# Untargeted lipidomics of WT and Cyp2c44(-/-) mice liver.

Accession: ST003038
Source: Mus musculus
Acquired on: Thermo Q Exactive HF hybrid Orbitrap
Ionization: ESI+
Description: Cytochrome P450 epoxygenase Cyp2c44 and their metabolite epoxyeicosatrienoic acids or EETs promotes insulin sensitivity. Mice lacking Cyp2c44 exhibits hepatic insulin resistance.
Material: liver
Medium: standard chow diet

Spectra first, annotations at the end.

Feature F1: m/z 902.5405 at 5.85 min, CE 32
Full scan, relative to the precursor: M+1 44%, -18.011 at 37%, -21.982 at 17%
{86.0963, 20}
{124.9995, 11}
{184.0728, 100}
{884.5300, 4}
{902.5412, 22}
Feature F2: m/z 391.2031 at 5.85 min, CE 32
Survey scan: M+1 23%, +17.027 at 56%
{57.0700, 7} "C4H9+"
{69.0698, 7}
{71.0854, 7} "C5H11+"
{81.0698, 4}
{83.0855, 4}
{85.1010, 4} "C6H13+"
{95.0490, 7} "C6H7O+"
{95.0854, 6}
{109.1009, 10}
{123.1165, 6}
{149.0230, 6}
{153.0696, 6} "C12H9+"
{233.0360, 5} "C12H10O3P+"
{251.0463, 100} "C12H12O4P+"
{265.0622, 4}
{391.2026, 5} "C22H32O4P+ (precursor)"
Feature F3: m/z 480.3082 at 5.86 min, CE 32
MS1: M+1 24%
{55.0544, 7} "C4H7+"
{57.0700, 5} "C4H9+"
{62.0601, 28} "C2H8NO+"
{67.0541, 7} "C5H7+"
{69.0698, 15} "C5H9+"
{81.0698, 9} "C6H9+"
{83.0853, 10} "C6H11+"
{93.0697, 6} "C7H9+"
{95.0854, 12} "C7H11+"
{97.0648, 5} "C6H9O+"
{97.1008, 5} "C7H13+"
{104.1070, 5}
{107.0855, 4} "C8H11+"
{109.1011, 13} "C8H13+"
{121.1008, 6}
{123.0807, 5}
{123.1167, 6}
{308.2946, 7} "C20H38NO+"
{339.2890, 100} "C21H39O3+"
{419.2542, 6} "C21H40O6P+"
{462.2968, 33} "C23H45NO6P+"
{480.3037, 45} "C23H47NO7P+ (precursor)"
Feature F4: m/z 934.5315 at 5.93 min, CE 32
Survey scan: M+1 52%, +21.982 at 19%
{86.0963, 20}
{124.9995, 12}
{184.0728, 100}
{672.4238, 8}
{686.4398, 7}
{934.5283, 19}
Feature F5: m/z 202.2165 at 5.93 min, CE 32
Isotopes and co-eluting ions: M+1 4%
{100.1119, 7} "C6H14N+"
{129.1383, 3}
{142.1588, 77} "C9H20N+"
{146.1537, 3}
{184.2056, 4} "C12H26N+"
{202.2159, 100} "C12H28NO+ (precursor)"
Feature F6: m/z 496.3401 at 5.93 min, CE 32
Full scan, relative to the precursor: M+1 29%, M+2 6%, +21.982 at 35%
{57.0698, 4}
{60.0808, 10} "C3H10N+"
{69.0698, 4}
{72.0806, 5} "C4H10N+"
{81.0697, 4}
{85.0283, 8} "C4H5O2+"
{86.0963, 29} "C5H12N+"
{95.0853, 5} "C7H11+"
{104.1068, 78} "C5H14NO+"
{109.1009, 5} "C8H13+"
{123.1165, 3}
{124.9995, 12} "C2H6O4P+"
{184.0728, 97} "C5H15NO4P+"
{478.3271, 11} "C24H49NO6P+"
{479.4071, 5}
{496.3364, 100} "C24H51NO7P+ (precursor)"
Feature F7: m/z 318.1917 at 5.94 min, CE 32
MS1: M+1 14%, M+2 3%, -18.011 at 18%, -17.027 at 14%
{55.0544, 16} "C4H7+"
{59.0491, 13} "C3H7O+"
{69.0697, 21} "C5H9+"
{81.0698, 14} "C6H9+"
{95.0853, 24} "C7H11+"
{97.0646, 100} "C6H9O+"
{99.0439, 93} "C5H7O2+"
{101.0596, 50} "C5H9O2+"
{109.0645, 20} "C7H9O+"
{109.1009, 19} "C8H13+"
{111.0438, 13} "C6H7O2+"
{111.0800, 20} "C7H11O+"
{113.0595, 42} "C6H9O2+"
{115.0751, 40} "C6H11O2+"
{121.1010, 13}
{123.0802, 34}
{137.0955, 20} "C9H13O+"
{157.0857, 44} "C8H13O3+"
{169.0850, 15} "C9H13O3+"
{283.1538, 27} "C15H23O5+"
{301.1639, 49} "C15H25O6+"
{318.1906, 64} "C15H28NO6+ (precursor)"
Feature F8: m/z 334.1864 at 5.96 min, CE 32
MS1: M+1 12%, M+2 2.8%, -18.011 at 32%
{55.0543, 14} "C4H7+"
{57.0337, 14} "C3H5O+"
{59.0492, 17} "C3H7O+"
{67.0541, 13} "C5H7+"
{69.0698, 27} "C5H9+"
{81.0697, 17} "C6H9+"
{95.0854, 29} "C7H11+"
{97.0646, 100} "C6H9O+"
{99.0439, 29} "C5H7O2+"
{101.0595, 55} "C5H9O2+"
{109.0646, 31} "C7H9O+"
{109.1009, 24} "C8H13+"
{111.0438, 17} "C6H7O2+"
{111.0802, 21} "C7H11O+"
{113.0594, 50} "C6H9O2+"
{115.0753, 36} "C6H11O2+"
{123.0802, 29}
{131.0698, 29} "C6H11O3+"
{137.0963, 13} "C9H13O+"
{149.0597, 17} "C9H9O2+"
{169.0854, 26} "C9H13O3+"
{334.1849, 73} "C15H28NO7+ (precursor)"
Feature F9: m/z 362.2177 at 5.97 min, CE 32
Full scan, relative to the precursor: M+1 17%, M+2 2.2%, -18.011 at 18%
{55.0544, 19} "C4H7+"
{57.0336, 18} "C3H5O+"
{59.0493, 21} "C3H7O+"
{67.0542, 17} "C5H7+"
{69.0698, 29} "C5H9+"
{71.0492, 21} "C4H7O+"
{81.0695, 18} "C6H9+"
{85.0648, 22} "C5H9O+"
{93.0697, 16} "C7H9+"
{95.0490, 16} "C6H7O+"
{95.0853, 24} "C7H11+"
{97.0647, 81} "C6H9O+"
{99.0439, 100} "C5H7O2+"
{101.0596, 44} "C5H9O2+"
{109.1010, 19} "C8H13+"
{111.0803, 38} "C7H11O+"
{113.0594, 45} "C6H9O2+"
{115.0746, 20} "C6H11O2+"
{123.0800, 35}
{157.0858, 30} "C8H13O3+"
{345.1906, 20} "C17H29O7+"
{362.2183, 68} "C17H32NO7+ (precursor)"
Feature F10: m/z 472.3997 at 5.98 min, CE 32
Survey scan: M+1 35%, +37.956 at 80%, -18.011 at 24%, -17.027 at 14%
{55.0544, 28} "C4H7+"
{57.0700, 44} "C4H9+"
{69.0698, 100} "C5H9+"
{71.0854, 33} "C5H11+"
{81.0698, 36} "C6H9+"
{83.0854, 84} "C6H11+"
{95.0853, 65} "C7H11+"
{97.0647, 33} "C6H9O+"
{97.1010, 53} "C7H13+"
{99.0438, 23} "C5H7O2+"
{101.0597, 38} "C5H9O2+"
{107.0854, 26} "C8H11+"
{109.1010, 78} "C8H13+"
{111.0801, 22} "C7H11O+"
{111.1168, 34} "C8H15+"
{113.0593, 27} "C6H9O2+"
{121.1011, 25}
{123.0803, 57}
{123.1166, 56}
{125.1324, 26} "C9H17+"
{141.0906, 25} "C8H13O2+"
{437.3633, 60} "C27H49O4+"
Feature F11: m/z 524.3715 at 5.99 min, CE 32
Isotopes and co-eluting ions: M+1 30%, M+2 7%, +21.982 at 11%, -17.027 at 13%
{60.0808, 5} "C3H10N+"
{86.0963, 19} "C5H12N+"
{104.1068, 16} "C5H14NO+"
{124.9995, 9} "C2H6O4P+"
{184.0728, 100} "C5H15NO4P+"
{524.3711, 44} "C26H55NO7P+ (precursor)"
Feature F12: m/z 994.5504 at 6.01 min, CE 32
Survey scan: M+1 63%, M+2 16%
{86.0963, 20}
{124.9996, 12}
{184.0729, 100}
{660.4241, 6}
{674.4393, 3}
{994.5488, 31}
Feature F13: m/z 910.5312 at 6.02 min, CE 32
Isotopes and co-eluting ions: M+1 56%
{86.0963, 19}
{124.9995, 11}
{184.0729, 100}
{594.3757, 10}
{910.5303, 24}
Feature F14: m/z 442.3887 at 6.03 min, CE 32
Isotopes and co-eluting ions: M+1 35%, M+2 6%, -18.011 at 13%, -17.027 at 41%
{55.0544, 11} "C4H7+"
{57.0700, 24} "C4H9+"
{67.0541, 14} "C5H7+"
{69.0698, 39} "C5H9+"
{71.0853, 15} "C5H11+"
{81.0698, 28} "C6H9+"
{83.0854, 32} "C6H11+"
{85.0285, 16} "C4H5O2+"
{95.0853, 53} "C7H11+"
{97.0648, 19} "C6H9O+"
{97.1012, 19} "C7H13+"
{99.0439, 16} "C5H7O2+"
{109.1010, 63} "C8H13+"
{121.1010, 12}
{123.0804, 23}
{123.1165, 42}
{137.1325, 16} "C10H17+"
{151.1479, 17} "C11H19+"
{383.3148, 11} "C23H43O4+"
{407.3525, 13} "C26H47O3+"
{425.3667, 23}
{442.3882, 100} "C26H52NO4+ (precursor)"
Feature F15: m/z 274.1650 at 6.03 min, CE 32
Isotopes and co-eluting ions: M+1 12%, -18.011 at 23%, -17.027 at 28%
{95.0854, 18} "C7H11+"
{97.0646, 17} "C6H9O+"
{101.0596, 41} "C5H9O2+"
{109.0644, 19} "C7H9O+"
{109.1010, 31} "C8H13+"
{111.0438, 33} "C6H7O2+"
{111.0803, 38} "C7H11O+"
{113.0595, 62} "C6H9O2+"
{121.1009, 21}
{127.1115, 17} "C8H15O+"
{147.1162, 16} "C11H15+"
{151.1114, 20} "C10H15O+"
{169.1218, 21} "C10H17O2+"
{175.1112, 20} "C12H15O+"
{179.1068, 16} "C11H15O2+"
{193.1219, 52} "C12H17O2+"
{197.1165, 36} "C11H17O3+"
{211.1323, 47} "C12H19O3+"
{221.1168, 42} "C13H17O3+"
{239.1275, 100} "C13H19O4+"
{257.1382, 78} "C13H21O5+"
{274.1640, 28} "C13H24NO5+ (precursor)"
Feature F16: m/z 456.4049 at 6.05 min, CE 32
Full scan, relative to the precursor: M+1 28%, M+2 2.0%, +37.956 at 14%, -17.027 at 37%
{55.0542, 13} "C4H7+"
{57.0700, 20} "C4H9+"
{67.0542, 15} "C5H7+"
{69.0698, 51} "C5H9+"
{71.0854, 12} "C5H11+"
{81.0698, 32} "C6H9+"
{83.0854, 33} "C6H11+"
{95.0854, 60} "C7H11+"
{97.1010, 23} "C7H13+"
{109.1010, 96} "C8H13+"
{111.1165, 20} "C8H15+"
{121.1008, 15}
{123.0800, 13}
{123.1166, 63}
{125.0958, 11} "C8H13O+"
{137.1320, 23} "C10H17+"
{151.1479, 54} "C11H19+"
{375.3607, 16} "C26H47O+"
{393.3714, 26} "C26H49O2+"
{403.3563, 31} "C27H47O2+"
{421.3669, 72} "C27H49O3+"
{439.3781, 100} "C27H51O4+"
Feature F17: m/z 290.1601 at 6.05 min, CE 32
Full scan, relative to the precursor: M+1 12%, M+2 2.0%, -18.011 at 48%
{81.0698, 7} "C6H9+"
{95.0854, 9} "C7H11+"
{97.0647, 15} "C6H9O+"
{99.0441, 9} "C5H7O2+"
{99.0802, 6} "C6H11O+"
{101.0596, 28} "C5H9O2+"
{109.0646, 23} "C7H9O+"
{111.0440, 16} "C6H7O2+"
{113.0592, 8} "C6H9O2+"
{121.1009, 20}
{123.0801, 18}
{127.0751, 28} "C7H11O2+"
{139.1114, 16} "C9H15O+"
{167.1065, 19} "C10H15O2+"
{169.0856, 100} "C9H13O3+"
{185.1169, 16} "C10H17O3+"
{213.0338, 8}
{227.1276, 42} "C12H19O4+"
{237.1122, 8} "C13H17O4+"
{255.1227, 16} "C13H19O5+"
{273.1330, 45} "C13H21O6+"
{290.1588, 38} "C13H24NO6+ (precursor)"
Feature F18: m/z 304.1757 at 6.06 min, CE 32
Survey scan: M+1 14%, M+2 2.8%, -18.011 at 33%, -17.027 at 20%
{81.0699, 49} "C6H9+"
{91.0539, 54} "C7H7+"
{95.0852, 50} "C7H11+"
{97.0646, 88} "C6H9O+"
{99.0440, 74} "C5H7O2+"
{101.0593, 83} "C5H9O2+"
{107.0853, 36} "C8H11+"
{109.0646, 67} "C7H9O+"
{111.0804, 67} "C7H11O+"
{113.0597, 64} "C6H9O2+"
{121.1009, 52}
{123.0802, 73}
{125.0593, 36} "C7H9O2+"
{127.0750, 79} "C7H11O2+"
{139.1113, 44} "C9H15O+"
{167.1061, 47} "C10H15O2+"
{169.0854, 100} "C9H13O3+"
{185.1163, 53} "C10H17O3+"
{212.9887, 42}
{269.1378, 79} "C14H21O5+"
{287.1480, 83} "C14H23O6+"
{304.1764, 44} "C14H26NO6+ (precursor)"
Feature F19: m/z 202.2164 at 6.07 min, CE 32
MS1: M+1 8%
{86.0962, 3}
{100.1119, 8} "C6H14N+"
{142.1588, 80} "C9H20N+"
{146.1535, 3}
{184.2056, 4} "C12H26N+"
{202.2159, 100} "C12H28NO+ (precursor)"
Feature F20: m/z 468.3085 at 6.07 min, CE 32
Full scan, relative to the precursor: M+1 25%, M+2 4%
{57.0700, 15} "C4H9+"
{62.0601, 26} "C2H8NO+"
{69.0698, 20} "C5H9+"
{71.0853, 10} "C5H11+"
{81.0699, 10} "C6H9+"
{83.0854, 13} "C6H11+"
{85.1012, 6} "C6H13+"
{95.0854, 18} "C7H11+"
{97.1012, 8} "C7H13+"
{109.1009, 22} "C8H13+"
{111.1166, 5} "C8H15+"
{121.1007, 5}
{123.1167, 15}
{135.0799, 8} "C9H11O+"
{137.1322, 5} "C10H17+"
{151.1479, 9} "C11H19+"
{296.2947, 9} "C19H38NO+"
{327.2891, 100} "C20H39O3+"
{407.2541, 8} "C20H40O6P+"
{450.2968, 30} "C22H45NO6P+"
{451.4151, 64}
{468.3065, 36} "C22H47NO7P+ (precursor)"
Feature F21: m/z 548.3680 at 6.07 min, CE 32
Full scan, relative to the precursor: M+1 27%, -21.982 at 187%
{57.0699, 4}
{71.0854, 3}
{86.0963, 21} "C5H12N+"
{95.0852, 3} "C7H11+"
{104.1068, 73} "C5H14NO+"
{146.9816, 16} "C2H5NaO4P+"
{148.9857, 3}
{184.0726, 4}
{342.3077, 3}
{343.3110, 6}
{445.2682, 4} "C21H43NaO6P+"
{489.2933, 77} "C23H47NaO7P+"
{490.2954, 3}
{548.3648, 100} "C26H56NNaO7P+ (precursor)"
Feature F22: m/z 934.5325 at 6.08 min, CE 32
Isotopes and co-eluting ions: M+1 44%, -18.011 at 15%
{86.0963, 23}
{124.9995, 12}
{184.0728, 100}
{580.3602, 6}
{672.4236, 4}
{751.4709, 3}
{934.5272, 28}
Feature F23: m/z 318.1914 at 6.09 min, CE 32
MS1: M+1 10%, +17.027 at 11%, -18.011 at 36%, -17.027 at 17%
{55.0543, 17} "C4H7+"
{59.0491, 14} "C3H7O+"
{60.0445, 88}
{69.0698, 20} "C5H9+"
{81.0696, 13} "C6H9+"
{95.0855, 28} "C7H11+"
{97.0647, 91} "C6H9O+"
{99.0439, 100} "C5H7O2+"
{101.0597, 45} "C5H9O2+"
{109.0647, 19} "C7H9O+"
{109.1008, 18} "C8H13+"
{111.0803, 17} "C7H11O+"
{113.0593, 37} "C6H9O2+"
{115.0751, 46} "C6H11O2+"
{123.0804, 30}
{137.0958, 16} "C9H13O+"
{157.0857, 48} "C8H13O3+"
{169.0853, 23} "C9H13O3+"
{283.1536, 21} "C15H23O5+"
{300.2893, 21}
{301.1638, 49} "C15H25O6+"
{318.1901, 59} "C15H28NO6+ (precursor)"
Feature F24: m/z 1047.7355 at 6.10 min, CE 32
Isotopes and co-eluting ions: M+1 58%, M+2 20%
{86.0963, 16} "C5H12N+"
{124.9995, 9} "C2H6O4P+"
{184.0728, 100} "C5H15NO4P+"
{524.3698, 12}
{1047.7352, 43} "C52H109N2O14P2+ (precursor)"
Feature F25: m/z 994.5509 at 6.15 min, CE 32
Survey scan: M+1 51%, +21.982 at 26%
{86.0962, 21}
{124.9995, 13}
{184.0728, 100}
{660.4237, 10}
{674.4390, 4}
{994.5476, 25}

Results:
F1 (902.5405): No confident match or formula.
F2 (391.2031): [M+H]+ of C22H31O4P. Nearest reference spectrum Isodecyl diphenyl phosphate, CC(C)CCCCCCCOP(=O)(Oc1ccccc1)Oc1ccccc1; the fit is partial, so an isomer is as likely.
F3 (480.3082): Fragments are those of a lysophosphatidylethanolamine. Mass fits LPE 18:1, C23H46NO7P, as [M+H]+.
F4 (934.5315): Unassigned.
F5 (202.2165): C12H28NO+; most likely C12H27NO as [M+H]+. No structure assigned. Class: Organonitrogen compounds.
Chance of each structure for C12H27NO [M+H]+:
4-(dibutylamino)butan-2-ol, CCCCN(CCCC)CCC(C)O (in silico): 16%
something else: 84%
F6 (496.3401): Fragments are those of a lysophosphatidylcholine. Mass fits LPC 16:0, C24H50NO7P, as [M+H]+.
F7 (318.1917): The ion is C15H28NO6+. Estimated probability 0.98.
F8 (334.1864): C15H28NO7+; most likely C15H24O7 as [M+NH4]+. No structure assigned. Estimated probability 0.90.
F9 (362.2177): Ion formula probably C17H32NO7+.
Chance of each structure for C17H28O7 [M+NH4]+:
Monic acid A, CC(=CC(=O)O)CC1OCC(CC2OC2C(C)C(C)O)C(O)C1O: 14%
something else: 86%
F10 (472.3997): Ion formula probably C27H54NO5+. Another ion of the same compound would help confirm this.
F11 (524.3715): Fragments are those of a lysophosphatidylcholine. Mass fits LPC 18:0, C26H54NO7P, as [M+H]+.
F12 (994.5504): Not annotated.
F13 (910.5312): Not annotated.
F14 (442.3887): C26H52NO4+; most likely C26H48O4 as [M+NH4]+. No structure assigned. Estimated probability 0.94.
F15 (274.1650): The ion is C13H24NO5+. Estimated probability 1.00.
F16 (456.4049): The ion is C27H54NO4+.
F17 (290.1601): The ion is C13H24NO6+. Estimated probability 0.98.
F18 (304.1757): C14H26NO6+; most likely C14H22O6 as [M+NH4]+. No structure assigned. Estimated probability 0.96.
F19 (202.2164): C12H28NO+; most likely C12H27NO as [M+H]+. No structure assigned. Estimated probability 0.97.
Chance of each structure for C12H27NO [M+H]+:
4-(dibutylamino)butan-2-ol, CCCCN(CCCC)CCC(C)O (in silico): 16%
something else: 84%
F20 (468.3085): Level 3: LPE 17:0 | C22H46NO7P | [M+H]+.
F21 (548.3680): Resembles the [M+Na]+ spectrum of LPC 18:1 (m/z 544.3374); the precursor differs by +H4. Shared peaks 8, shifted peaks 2. So [M+Na]+ of C26H56NO7P. Suggests four more hydrogens. The link is tentative.
F22 (934.5325): No annotation.
F23 (318.1914): The ion is C15H28NO6+.
F24 (1047.7355): The ion is C52H109N2O14P2+. Class: Glycerophospholipids. Estimated probability 0.95.
F25 (994.5509): No annotation.
